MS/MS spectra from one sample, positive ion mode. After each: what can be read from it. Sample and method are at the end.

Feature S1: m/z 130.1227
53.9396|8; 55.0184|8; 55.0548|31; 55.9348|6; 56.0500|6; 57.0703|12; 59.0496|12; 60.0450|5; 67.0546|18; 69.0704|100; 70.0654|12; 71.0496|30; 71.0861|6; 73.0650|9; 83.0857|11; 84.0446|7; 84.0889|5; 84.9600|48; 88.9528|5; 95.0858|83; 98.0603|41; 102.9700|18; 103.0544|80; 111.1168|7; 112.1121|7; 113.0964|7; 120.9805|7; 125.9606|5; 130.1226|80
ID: The ion is C7H16NO+. Retention 218 s.
Peaks: m/z 130.1226 C7H16NO+ precursor; m/z 113.0964 C7H13O+ (NH3 lost); m/z 112.1121 C7H14N+ (H2O lost); m/z 95.0858 C7H11+ (H2O + NH3 lost); m/z 83.0857 C6H11+ (CH5NO lost); m/z 73.0650 C4H9O+ (C3H7N lost); m/z 71.0861 C5H11+ (C2H5NO lost); m/z 71.0496 C4H7O+ (C3H9N lost); m/z 70.0654 C4H8N+ (C3H8O lost); m/z 69.0704 C5H9+ (C2H7NO lost); m/z 67.0546 C5H7+ (C2H9NO lost); m/z 60.0450 C2H6NO+ (C5H10 lost); m/z 59.0496 C3H7O+ (C4H9N lost); m/z 57.0703 C4H9+ (C3H7NO lost); m/z 56.0500 C3H6N+ (C4H10O lost); m/z 55.0548 C4H7+ (C3H9NO lost); m/z 55.0184 C3H3O+ (C4H13N lost)

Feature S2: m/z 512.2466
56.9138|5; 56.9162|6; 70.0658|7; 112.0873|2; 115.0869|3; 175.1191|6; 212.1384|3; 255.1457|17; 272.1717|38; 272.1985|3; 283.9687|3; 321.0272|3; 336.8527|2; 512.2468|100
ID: C21H34N7O8+; most likely C21H33N7O8 as [M+H]+. No structure assigned. Likely class: Polypeptides. Retention 213 s.
Peaks: m/z 512.2468 C21H34N7O8+ precursor; m/z 272.1717 C11H22N5O3+; m/z 255.1457 C11H19N4O3+; m/z 175.1191 C6H15N4O2+; m/z 115.0869 C5H11N2O+; m/z 112.0873 C5H10N3+; m/z 70.0658 C4H8N+
Possible structures for C21H33N7O8 [M+H]+ (probability): N=C(N)NCCCC(NC(=O)C1CCCN1C(=O)C(CCC(=O)O)NC(=O)C1CCC(=O)N1)C(=O)O (in silico) 13%; not listed 87%

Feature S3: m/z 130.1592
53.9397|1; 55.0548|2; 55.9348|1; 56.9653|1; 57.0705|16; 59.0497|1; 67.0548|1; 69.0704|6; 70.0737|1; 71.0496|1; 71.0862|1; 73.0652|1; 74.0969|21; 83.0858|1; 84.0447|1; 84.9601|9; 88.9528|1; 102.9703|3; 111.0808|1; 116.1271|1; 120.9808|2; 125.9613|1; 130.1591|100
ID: The ion is C8H20N+. Retention 332 s.
Peaks: m/z 130.1591 C8H20N+ precursor; m/z 74.0969 C4H12N+ (C4H8 lost); m/z 69.0704 C5H9+ (C3H11N lost); m/z 57.0705 C4H9+ (C4H11N lost); m/z 55.0548 C4H7+ (C4H13N lost)

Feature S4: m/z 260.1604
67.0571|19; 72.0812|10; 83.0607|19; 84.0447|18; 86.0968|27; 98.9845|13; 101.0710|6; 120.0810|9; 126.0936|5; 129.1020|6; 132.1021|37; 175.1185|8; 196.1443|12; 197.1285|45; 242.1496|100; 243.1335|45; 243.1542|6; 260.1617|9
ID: C11H22N3O4+; most likely C11H21N3O4 as [M+H]+. No structure assigned. Retention 160 s.
Peaks: m/z 260.1617 C11H22N3O4+ precursor; m/z 243.1335 C11H19N2O4+ (NH3 lost); m/z 242.1496 C11H20N3O3+ (H2O lost); m/z 197.1285 C10H17N2O2+ (CH5NO2 lost); m/z 196.1443 C10H18N3O+ (CH2O2 + H2O lost); m/z 132.1021 C6H14NO2+; m/z 129.1020 C6H13N2O+; m/z 120.0810 C8H10N+; m/z 101.0710 C4H9N2O+; m/z 86.0968 C5H12N+; m/z 84.0447 C4H6NO+; m/z 83.0607 C4H7N2+; m/z 72.0812 C4H10N+
Possible structures for C11H21N3O4 [M+H]+ (probability): Gln-Ile, CCC(C)C(NC(=O)C(N)CCC(N)=O)C(=O)O 10%; Gln-Leu, CC(C)CC(NC(=O)C(N)CCC(N)=O)C(=O)O 6%; not listed 84%

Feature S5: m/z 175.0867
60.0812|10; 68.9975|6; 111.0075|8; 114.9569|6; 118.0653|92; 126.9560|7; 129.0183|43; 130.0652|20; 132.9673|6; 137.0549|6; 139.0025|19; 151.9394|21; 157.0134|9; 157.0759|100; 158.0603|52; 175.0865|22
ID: C10H11N2O+; most likely C10H10N2O as [M+H]+. No structure assigned. Retention 161 s.
Peaks: m/z 175.0865 C10H11N2O+ precursor; m/z 158.0603 C10H8NO+ (NH3 lost); m/z 157.0759 C10H9N2+ (H2O lost); m/z 130.0652 C9H8N+ (CH3NO lost); m/z 118.0653 C8H8N+ (C2H3NO lost)
Possible structures for C10H10N2O [M+H]+ (probability): 2-amino-1-(1H-indol-3-yl)ethanone, NCC(=O)c1c[nH]c2ccccc12 33%; not listed 67%

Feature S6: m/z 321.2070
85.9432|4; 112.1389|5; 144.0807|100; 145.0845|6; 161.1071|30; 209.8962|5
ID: The ion is C20H25N4+. Retention 246 s.
Peaks: m/z 161.1071 C10H13N2+; m/z 144.0807 C10H10N+
Possible structures for C10H12N2 [2M+H]+ (probability): Tryptamine, NCCc1c[nH]c2ccccc12 30%; not listed 70%

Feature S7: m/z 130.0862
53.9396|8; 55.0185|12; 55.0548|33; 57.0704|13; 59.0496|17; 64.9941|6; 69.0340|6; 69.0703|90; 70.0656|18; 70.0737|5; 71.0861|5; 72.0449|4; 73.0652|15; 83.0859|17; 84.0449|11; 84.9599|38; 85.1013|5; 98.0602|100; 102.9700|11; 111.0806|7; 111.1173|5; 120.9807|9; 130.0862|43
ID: The ion is C6H12NO2+. Retention 245 s.
Peaks: m/z 130.0862 C6H12NO2+ precursor; m/z 98.0602 C5H8NO+ (CH4O lost); m/z 84.0449 C4H6NO+ (C2H6O lost); m/z 73.0652 C4H9O+ (C2H3NO lost); m/z 72.0449 C3H6NO+ (C3H6O lost); m/z 71.0861 C5H11+ (CHNO2 lost); m/z 70.0656 C4H8N+ (C2H4O2 lost); m/z 69.0703 C5H9+ (CH3NO2 lost); m/z 69.0340 C4H5O+ (C2H7NO lost); m/z 59.0496 C3H7O+ (C3H5NO lost); m/z 57.0704 C4H9+ (C2H3NO2 lost); m/z 55.0548 C4H7+ (C2H5NO2 lost); m/z 55.0185 C3H3O+ (C3H9NO lost)

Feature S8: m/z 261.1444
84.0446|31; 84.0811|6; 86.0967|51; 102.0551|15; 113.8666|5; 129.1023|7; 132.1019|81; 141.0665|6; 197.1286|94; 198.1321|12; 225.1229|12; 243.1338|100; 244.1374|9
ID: C11H21N2O5+; most likely C11H20N2O5 as [M+H]+. No structure assigned. Retention 207 s.
Peaks: m/z 243.1338 C11H19N2O4+ (H2O lost); m/z 225.1229 C11H17N2O3+ (2 H2O lost); m/z 197.1286 C10H17N2O2+ (CH2O2 + H2O lost); m/z 141.0665 C6H9N2O2+; m/z 132.1019 C6H14NO2+; m/z 129.1023 C6H13N2O+; m/z 102.0551 C4H8NO2+; m/z 86.0967 C5H12N+; m/z 84.0811 C5H10N+; m/z 84.0446 C4H6NO+
Possible structures for C11H20N2O5 [M+H]+ (probability): Glu-Leu, CC(C)CC(NC(=O)C(N)CCC(=O)O)C(=O)O 34%; glutamylisoleucine, CCC(C)C(NC(=O)C(N)CCC(=O)O)C(=O)O 5%; not listed 61%

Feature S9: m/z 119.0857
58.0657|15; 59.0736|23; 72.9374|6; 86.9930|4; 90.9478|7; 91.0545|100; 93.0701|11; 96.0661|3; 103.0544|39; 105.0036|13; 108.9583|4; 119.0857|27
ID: The ion is C9H11+. Retention 219 s.
Peaks: m/z 119.0857 C9H11+ precursor; m/z 103.0544 C8H7+ (CH4 lost); m/z 93.0701 C7H9+ (C2H2 lost); m/z 91.0545 C7H7+ (C2H4 lost)

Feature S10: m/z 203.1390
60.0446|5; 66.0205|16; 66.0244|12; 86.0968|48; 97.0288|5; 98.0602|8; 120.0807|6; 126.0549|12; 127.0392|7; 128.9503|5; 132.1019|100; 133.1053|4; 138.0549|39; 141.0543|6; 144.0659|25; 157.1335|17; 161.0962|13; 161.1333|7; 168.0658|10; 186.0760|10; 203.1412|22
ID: C9H19N2O3+; most likely C9H18N2O3 as [M+H]+. No structure assigned. Retention 162 s.
Peaks: m/z 203.1412 C9H19N2O3+ precursor; m/z 157.1335 C8H17N2O+ (CH2O2 lost); m/z 144.0659 C6H10NO3+ (C3H9N lost); m/z 132.1019 C6H14NO2+ (C3H5NO lost); m/z 126.0549 C6H8NO2+ (C3H11NO lost); m/z 120.0807 C8H10N+ (CH9NO3 lost); m/z 98.0602 C5H8NO+; m/z 97.0288 C5H5O2+; m/z 86.0968 C5H12N+; m/z 66.0205 C3H2N2+•; m/z 60.0446 C2H6NO+
Possible structures for C9H18N2O3 [M+H]+ (probability): Ala-Leu, CC(C)CC(NC(=O)C(C)N)C(=O)O 21%; Ala-Ile, CCC(C)C(NC(=O)C(C)N)C(=O)O 7%; not listed 72%

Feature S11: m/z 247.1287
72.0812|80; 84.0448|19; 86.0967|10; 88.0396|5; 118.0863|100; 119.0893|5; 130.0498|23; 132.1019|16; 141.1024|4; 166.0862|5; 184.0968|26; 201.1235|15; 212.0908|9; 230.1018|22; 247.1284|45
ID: C10H19N2O5+; most likely C10H18N2O5 as [M+H]+. No structure assigned. Retention 280 s.
Peaks: m/z 247.1284 C10H19N2O5+ precursor; m/z 230.1018 C10H16NO5+ (NH3 lost); m/z 201.1235 C9H17N2O3+ (CH2O2 lost); m/z 184.0968 C9H14NO3+ (CH5NO2 lost); m/z 166.0862 C9H12NO2+ (CH7NO3 lost); m/z 141.1024 C7H13N2O+; m/z 132.1019 C6H14NO2+; m/z 130.0498 C5H8NO3+; m/z 118.0863 C5H12NO2+; m/z 88.0396 C3H6NO2+; m/z 86.0967 C5H12N+; m/z 84.0448 C4H6NO+; m/z 72.0812 C4H10N+
Possible structures for C10H18N2O5 [M+H]+ (probability): gamma-glutamylvaline, CC(C)C(NC(=O)CCC(N)C(=O)O)C(=O)O 34%; 2-amino-5-[[(1S)-1-carboxybutyl]amino]-5-oxopentanoic acid, CCCC(NC(=O)CCC(N)C(=O)O)C(=O)O 10%; H-glu-val-oh, CC(C)C(NC(=O)C(N)CCC(=O)O)C(=O)O 3%; not listed 53%

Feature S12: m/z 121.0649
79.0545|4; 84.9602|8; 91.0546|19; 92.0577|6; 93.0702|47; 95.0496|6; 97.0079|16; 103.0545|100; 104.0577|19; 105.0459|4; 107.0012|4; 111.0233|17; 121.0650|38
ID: The ion is C8H9O+. Retention 227 s.
Peaks: m/z 121.0650 C8H9O+ precursor; m/z 103.0545 C8H7+ (H2O lost); m/z 95.0496 C6H7O+ (C2H2 lost); m/z 93.0702 C7H9+ (CO lost); m/z 91.0546 C7H7+ (CH2O lost); m/z 79.0545 C6H7+ (C2H2O lost)

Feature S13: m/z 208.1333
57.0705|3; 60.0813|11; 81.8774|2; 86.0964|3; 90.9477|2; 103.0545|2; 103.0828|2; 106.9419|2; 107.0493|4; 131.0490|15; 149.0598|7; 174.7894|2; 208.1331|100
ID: The ion is C12H18NO2+. Retention 361 s.
Peaks: m/z 208.1331 C12H18NO2+ precursor; m/z 149.0598 C9H9O2+ (C3H9N lost); m/z 131.0490 C9H7O+ (C3H11NO lost); m/z 107.0493 C7H7O+; m/z 103.0545 C8H7+; m/z 86.0964 C5H12N+; m/z 60.0813 C3H10N+; m/z 57.0705 C4H9+

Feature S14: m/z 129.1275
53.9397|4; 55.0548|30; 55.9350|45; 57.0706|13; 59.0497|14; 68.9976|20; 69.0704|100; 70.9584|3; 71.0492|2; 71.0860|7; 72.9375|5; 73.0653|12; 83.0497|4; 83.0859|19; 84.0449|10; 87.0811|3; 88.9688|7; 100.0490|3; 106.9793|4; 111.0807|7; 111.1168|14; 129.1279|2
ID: C8H17O+; most likely C8H16O as [M+H]+. No structure assigned. Retention 171 s.
Peaks: m/z 129.1279 C8H17O+ precursor; m/z 111.1168 C8H15+ (H2O lost); m/z 83.0859 C6H11+ (C2H6O lost); m/z 73.0653 C4H9O+ (C4H8 lost); m/z 71.0860 C5H11+ (C3H6O lost); m/z 69.0704 C5H9+ (C3H8O lost); m/z 59.0497 C3H7O+ (C5H10 lost); m/z 57.0706 C4H9+ (C4H8O lost); m/z 55.0548 C4H7+ (C4H10O lost)
Possible structures for C8H16O [M+H]+ (probability): 1-Octen-3-ol, C=CC(O)CCCCC 9%; 2,5-dimethylhexanal, CC(C)CCC(C)C=O 4%; 2-methylheptanal, CCCCCC(C)C=O 3%; not listed 84%

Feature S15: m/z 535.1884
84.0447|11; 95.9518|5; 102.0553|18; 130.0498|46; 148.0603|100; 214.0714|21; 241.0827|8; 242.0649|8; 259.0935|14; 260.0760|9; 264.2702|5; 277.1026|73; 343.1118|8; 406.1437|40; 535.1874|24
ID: C20H31N4O13+; most likely C20H30N4O13 as [M+H]+. No structure assigned. Retention 158 s.
Peaks: m/z 535.1874 C20H31N4O13+ precursor; m/z 277.1026 C10H17N2O7+; m/z 259.0935 C10H15N2O6+; m/z 241.0827 C10H13N2O5+; m/z 214.0714 C9H12NO5+; m/z 148.0603 C5H10NO4+; m/z 130.0498 C5H8NO3+; m/z 102.0553 C4H8NO2+; m/z 84.0447 C4H6NO+
Possible structures for C20H30N4O13 [M+H]+ (probability): NC(CCC(=O)NC(CCC(=O)NC(CCC(=O)NC(CCC(=O)O)C(=O)O)C(=O)O)C(=O)O)C(=O)O (in silico) 15%; NC(CCC(=O)NC(CCC(=O)NC(CCC(=O)O)C(=O)NC(CCC(=O)O)C(=O)O)C(=O)O)C(=O)O 14%; NC(CCC(=O)NC(CCC(=O)O)C(=O)NC(CCC(=O)NC(CCC(=O)O)C(=O)O)C(=O)O)C(=O)O 10%; not listed 61%

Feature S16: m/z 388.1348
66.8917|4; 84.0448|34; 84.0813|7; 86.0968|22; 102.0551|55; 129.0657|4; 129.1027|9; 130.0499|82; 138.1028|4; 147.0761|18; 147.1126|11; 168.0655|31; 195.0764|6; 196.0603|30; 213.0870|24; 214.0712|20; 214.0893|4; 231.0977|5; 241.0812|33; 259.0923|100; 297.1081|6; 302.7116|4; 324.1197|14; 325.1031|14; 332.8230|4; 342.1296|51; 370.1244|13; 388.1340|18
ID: The ion is C15H22N3O9+. Retention 263 s.
Peaks: m/z 388.1340 C15H22N3O9+ precursor; m/z 370.1244 C15H20N3O8+ (H2O lost); m/z 342.1296 C14H20N3O7+ (CH2O2 lost); m/z 325.1031 C14H17N2O7+ (CH5NO2 lost); m/z 324.1197 C14H18N3O6+ (CH2O2 + H2O lost); m/z 297.1081 C13H17N2O6+ (C2H5NO3 lost); m/z 259.0923 C10H15N2O6+; m/z 231.0977 C9H15N2O5+; m/z 214.0712 C9H12NO5+; m/z 213.0870 C9H13N2O4+; m/z 196.0603 C9H10NO4+; m/z 195.0764 C9H11N2O3+; m/z 168.0655 C8H10NO3+; m/z 147.1126 C6H15N2O2+; m/z 147.0761 C5H11N2O3+; m/z 130.0499 C5H8NO3+; m/z 129.1027 C6H13N2O+; m/z 129.0657 C5H9N2O2+; m/z 102.0551 C4H8NO2+; m/z 86.0968 C5H12N+; m/z 84.0813 C5H10N+; m/z 84.0448 C4H6NO+

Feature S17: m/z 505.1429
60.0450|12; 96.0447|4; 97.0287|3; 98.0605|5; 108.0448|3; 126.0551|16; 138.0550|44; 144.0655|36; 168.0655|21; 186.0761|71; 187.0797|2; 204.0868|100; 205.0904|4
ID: The ion is C16H30N2O14P+. Likely class: Organooxygen compounds. Retention 156 s.
Peaks: m/z 204.0868 C8H14NO5+; m/z 186.0761 C8H12NO4+; m/z 168.0655 C8H10NO3+; m/z 144.0655 C6H10NO3+; m/z 138.0550 C7H8NO2+; m/z 126.0551 C6H8NO2+; m/z 98.0605 C5H8NO+; m/z 96.0447 C5H6NO+; m/z 60.0450 C2H6NO+

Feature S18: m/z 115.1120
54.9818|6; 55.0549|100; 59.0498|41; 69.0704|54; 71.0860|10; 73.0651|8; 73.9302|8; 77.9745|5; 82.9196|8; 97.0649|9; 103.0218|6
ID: C7H15O+; most likely C7H14O as [M+H]+. No structure assigned. Retention 348 s.
Peaks: m/z 73.0651 C4H9O+ (C3H6 lost); m/z 71.0860 C5H11+ (C2H4O lost); m/z 69.0704 C5H9+ (C2H6O lost); m/z 59.0498 C3H7O+ (C4H8 lost); m/z 55.0549 C4H7+ (C3H8O lost)
Possible structures for C7H14O [M+H]+ (probability): 3-Methylhexanal, CCCC(C)CC=O 8%; 4-methyl-2-hexanone, CCC(C)CC(C)=O 8%; Heptanal, CCCCCCC=O 7%; 5-Methyl-2-hexanone, CC(=O)CCC(C)C 6%; heptan-2-one, CCCCCC(C)=O 6%; not listed 65%

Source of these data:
Sample origin: Pavona decussata
Instrument: ThermoTM Q-ExactiveTM mass spectrometer
Preparation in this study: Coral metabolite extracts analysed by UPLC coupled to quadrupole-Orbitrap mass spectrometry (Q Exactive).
Run details: material: coral
Project: Metabolomics of thermal stress-induced coral blenching
Repository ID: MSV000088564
